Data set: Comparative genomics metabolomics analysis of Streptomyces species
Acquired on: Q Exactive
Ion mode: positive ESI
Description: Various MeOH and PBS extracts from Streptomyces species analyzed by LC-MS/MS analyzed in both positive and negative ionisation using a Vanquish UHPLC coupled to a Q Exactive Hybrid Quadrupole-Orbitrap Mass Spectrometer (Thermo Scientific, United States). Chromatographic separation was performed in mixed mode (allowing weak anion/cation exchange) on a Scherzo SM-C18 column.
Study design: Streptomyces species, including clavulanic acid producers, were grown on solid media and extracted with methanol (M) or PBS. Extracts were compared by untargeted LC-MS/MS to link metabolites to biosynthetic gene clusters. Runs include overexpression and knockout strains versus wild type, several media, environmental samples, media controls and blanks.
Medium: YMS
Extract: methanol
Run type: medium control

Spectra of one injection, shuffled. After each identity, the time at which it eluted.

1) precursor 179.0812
92.050 8 C6H6N+
94.029 4
94.066 5 C6H8N+
95.050 3
95.061 5 C5H7N2+
105.070 4 C8H9+
108.045 4
108.069 13 C6H8N2+•
109.076 22 C6H9N2+
110.060 6 C6H8NO+
119.061 5 C7H7N2+
120.045 77 C7H6NO+
123.092 3
124.016 5
133.065 3
133.076 9 C8H9N2+
134.060 5 C8H8NO+
135.075 7
136.061 3
137.071 100 C7H9N2O+
137.107 3
138.055 51 C7H8NO2+
138.078 5
144.081 12
149.071 3
150.115 4
151.050 6 C7H7N2O2+
151.087 14 C8H11N2O+
151.123 6
152.045 5
161.070 27 C9H9N2O+
161.107 20
162.041 8
162.054 5 C9H8NO2+
162.091 17
179.081 74 C9H11N2O2+ precursor
2) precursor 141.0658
70.066 3
71.050 23 C4H7O+
72.045 12 C3H6NO+
81.034 5 C5H5O+
81.045 1
81.070 1
82.029 80 C4H4NO+
83.013 2
85.029 2
95.050 24
95.086 3
96.045 8 C5H6NO+
98.061 3
99.056 100 C4H7N2O+
100.040 4 C4H6NO2+
113.060 44
114.055 3
116.973 2
123.044 3
123.056 7 C6H7N2O+
124.039 7 C6H6NO2+
141.066 27 C6H9N2O2+ precursor
3) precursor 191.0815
79.055 1
80.050 2 C5H6N+
81.034 1
91.055 1
94.066 1
104.050 1
105.070 1
107.061 1
107.086 1
108.045 5 C6H6NO+
109.052 1
117.070 1
118.065 1
120.081 1
121.076 6 C7H9N2+
121.101 1
122.060 4 C7H8NO+
131.060 15 C8H7N2+
132.044 2 C8H6NO+
132.068 3
135.116 1
145.076 5 C9H9N2+
145.102 1
146.060 2 C9H8NO+
148.063 2
149.071 40 C8H9N2O+
149.941 1
150.055 5 C8H8NO2+
162.055 1
163.059 11
163.086 2 C9H11N2O+
163.123 1
173.071 5 C10H9N2O+
173.108 1
174.079 2
191.081 100 C10H11N2O2+ precursor
4) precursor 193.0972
70.066 2
80.050 1
84.081 1
93.070 1
95.061 1
108.045 1
108.081 3
110.060 1
111.056 6 C5H7N2O+
121.076 1
125.071 1
135.055 13 C7H7N2O+
136.039 3
136.048 1
136.076 5 C8H10NO+
137.107 2
139.086 1
149.071 1
149.107 10 C9H13N2+
151.087 1
153.066 100 C7H9N2O2+
154.050 1
177.065 20 C9H9N2O2+
177.101 3
177.139 4
5) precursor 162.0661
84.045 1
84.960 1
91.055 1
100.113 1
102.055 1
106.065 1
114.957 1
115.964 1
115.971 1
116.071 1
116.972 4
117.070 1
117.980 3
118.065 1
119.018 1
120.056 44 C6H6N3+
120.080 1
132.967 1
133.052 1
133.975 1
134.060 2
134.071 1
138.986 1
144.055 6 C8H6N3+
144.080 2
145.065 1
162.066 100 C8H8N3O+ precursor
6) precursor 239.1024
72.045 13 C3H6NO+
84.045 10 C4H6NO+
96.045 38 C5H6NO+
98.060 1
108.069 1
109.076 3
110.060 7 C6H8NO+
114.055 9 C5H8NO2+
120.045 42 C7H6NO+
126.055 12 C6H8NO2+
134.060 4 C8H8NO+
137.071 25 C7H9N2O+
138.055 40 C7H8NO2+
151.087 4
152.071 2
153.090 1
161.071 4 C9H9N2O+
162.055 6 C9H8NO2+
168.066 1
179.081 100 C9H11N2O2+
180.065 7 C9H10NO3+
193.098 1
197.092 4 C9H13N2O3+
203.081 7 C11H11N2O2+
221.092 38 C11H13N2O3+
239.102 6 C11H15N2O4+ precursor
7) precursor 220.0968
72.045 2
85.065 3 C5H9O+
90.055 33 C3H8NO2+
95.050 2
98.024 3 C4H4NO2+
103.076 2
105.070 2
108.045 2
116.034 6 C4H6NO3+
122.060 2
123.068 2
124.076 6 C7H10NO+
126.055 3
129.070 3 C10H9+
130.065 1
131.073 4
132.081 3
133.065 2
136.039 30 C7H6NO2+
136.061 5
142.086 3
146.060 2
146.096 5 C10H12N+
149.060 1
156.081 1
159.068 5
160.076 6 C10H10NO+
161.071 2
174.091 38 C11H12NO+
174.113 1
178.084 2
178.101 1
184.097 8
202.087 66 C12H12NO2+
202.107 11
220.097 100 C12H14NO3+ precursor
8) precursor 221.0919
73.040 2
91.055 2
95.050 1
95.086 1
96.045 4 C5H6NO+
98.060 1
105.070 1
107.049 100 C7H7O+
108.068 1
109.076 2
109.101 1
110.060 4
115.050 15 C4H7N2O2+
119.049 3
119.086 1
120.045 30 C7H6NO+
134.060 5 C8H8NO+
136.076 26 C8H10NO+
137.071 20 C7H9N2O+
138.055 4
147.044 5 C9H7O2+
147.116 1
148.076 4
151.087 3
161.071 6 C9H9N2O+
162.055 6 C9H8NO2+
164.070 1
175.086 1
176.071 1
177.064 1
179.081 51 C9H11N2O2+
193.097 10 C10H13N2O2+
203.082 7 C11H11N2O2+
203.117 1
203.180 2
221.092 27 C11H13N2O3+ precursor
9) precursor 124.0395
78.034 2
79.038 1
80.050 2
82.066 1
95.061 3
96.045 73 C5H6NO+
96.081 1
97.048 29
107.061 4
112.040 10
124.039 100 C6H6NO2+ precursor
10) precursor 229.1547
70.066 20 C4H8N+
71.069 7
72.081 96 C4H10N+
81.045 3
84.081 15 C5H10N+
86.061 6 C4H8NO+
86.097 100 C5H12N+
87.100 18
88.103 6
110.072 3
116.071 39 C5H10NO2+
117.074 36
118.075 38
120.081 4
121.065 10 C8H9O+
122.071 4
126.055 3
128.071 7 C6H10NO2+
130.087 3
132.102 6 C6H14NO2+
135.092 3
145.076 3
148.087 2
160.087 2
162.103 6
168.138 4
171.079 10
172.075 10
185.165 2
186.103 8
189.066 8
189.115 8
203.080 3
203.130 36
213.072 2
213.102 55
11) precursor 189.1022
80.050 1
82.029 28 C4H4NO+
104.050 2
120.045 3
120.081 1
121.076 9 C7H9N2+
122.060 1
131.061 2
132.044 6 C8H6NO+
145.076 1
146.060 2
149.071 100 C8H9N2O+
149.107 1
150.055 18
162.055 1
163.058 8
163.087 1
173.070 2
174.066 1
12) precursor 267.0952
70.066 1
74.061 10 C3H8NO+
112.037 2
120.081 6 C8H10N+
134.058 3
136.039 1
138.053 9 C5H9NNaO2+
150.053 1
163.084 9 C7H12N2NaO+
164.034 4
166.050 1
166.073 1
166.086 5 C9H12NO2+
167.079 6 C6H12N2NaO2+
178.050 8 C9H8NO3+
179.080 2
180.063 81 C7H11NNaO3+
181.095 1
196.061 2
205.095 5 C9H14N2NaO2+
207.076 1
208.060 3
208.096 1
221.090 2
221.129 1
225.086 3
239.100 100 C9H16N2NaO4+
249.086 2
249.124 2
267.095 93 C10H16N2NaO5+ precursor
13) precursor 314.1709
81.070 2
82.053 1
83.061 5 C4H7N2+
93.045 2
95.061 11 C5H7N2+
97.029 4
97.076 6 C5H9N2+
110.072 56 C5H8N3+
111.055 2
112.087 5 C5H10N3+
125.071 19 C6H9N2O+
135.055 3
136.062 6
136.099 2
150.055 2
156.077 14 C6H10N3O2+
163.123 1
181.061 2
193.097 5 C10H13N2O2+
195.113 5 C10H15N2O2+
208.121 6
209.128 13 C11H17N2O2+
225.123 9 C11H17N2O3+
237.123 100 C12H17N2O3+
253.190 2
254.149 5 C12H20N3O3+
268.202 23
269.186 2
270.219 1
296.160 44 C14H22N3O4+
314.170 32 C14H24N3O5+ precursor
14) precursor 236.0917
103.055 1
115.054 2
117.070 5 C9H9+
122.060 1
130.065 2
144.081 2
145.065 5 C10H9O+
146.060 4 C9H8NO+
152.034 2
158.060 3
172.075 4 C11H10NO+
176.070 2
188.070 2
190.086 2
200.071 100 C12H10NO2+
218.081 32 C12H12NO3+
236.092 13 C12H14NO4+ precursor
15) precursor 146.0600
70.066 11
71.050 21
74.061 2
81.034 1
82.066 4
83.050 1
84.045 1
85.029 2
86.061 2
86.097 3
91.055 18 C7H7+
98.060 1
99.045 1
100.040 2
100.047 2
100.076 14
100.112 1
102.055 1
110.060 1
116.071 1
117.058 8 C8H7N+•
118.065 32 C8H8N+
118.968 1
128.050 2 C9H6N+
128.071 7
128.107 1
146.060 100 C9H8NO+ precursor

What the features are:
1 (179.0812): The ion is C9H11N2O2+. RT = 7.3 min
2 (141.0658): The ion is C6H9N2O2+. RT = 6.1 min
3 (191.0815): The ion is C10H11N2O2+. RT = 5.7 min
4 (193.0972): The ion is C10H13N2O2+. RT = 7.4 min
5 (162.0661): Likely formula C8H7N3O ([M+H]+, ion C8H8N3O+). RT = 6.2 min
6 (239.1024): The ion is C11H15N2O4+. RT = 5.9 min
7 (220.0968): The ion is C12H14NO3+. RT = 6.9 min
8 (221.0919): The ion is C11H13N2O3+. RT = 6.0 min
9 (124.0395): Likely formula C6H5NO2 ([M+H]+, ion C6H6NO2+). RT = 7.0 min
10 (229.1547): Likely formula C11H20N2O3 ([M+H]+, ion C11H21N2O3+). Class: Carboxylic acids and derivatives. RT = 7.4 min
11 (189.1022): The ion is C11H13N2O+. RT = 7.0 min
12 (267.0952): The ion is C10H16N2NaO5+. Another ion of the same compound would help confirm this. RT = 6.2 min
13 (314.1709): Best ion formula, uncertain: C14H24N3O5+. RT = 7.0 min
14 (236.0917): The ion is C12H14NO4+. RT = 7.1 min
15 (146.0600): The ion is C9H8NO+. RT = 5.8 min
